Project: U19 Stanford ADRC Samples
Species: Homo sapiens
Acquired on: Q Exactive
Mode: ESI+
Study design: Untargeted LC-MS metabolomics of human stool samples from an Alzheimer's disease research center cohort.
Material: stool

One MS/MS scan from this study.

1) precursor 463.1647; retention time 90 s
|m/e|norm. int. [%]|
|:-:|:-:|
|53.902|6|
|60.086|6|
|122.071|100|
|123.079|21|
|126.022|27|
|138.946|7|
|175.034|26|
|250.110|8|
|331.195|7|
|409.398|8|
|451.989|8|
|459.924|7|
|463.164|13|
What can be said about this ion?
Not annotated.
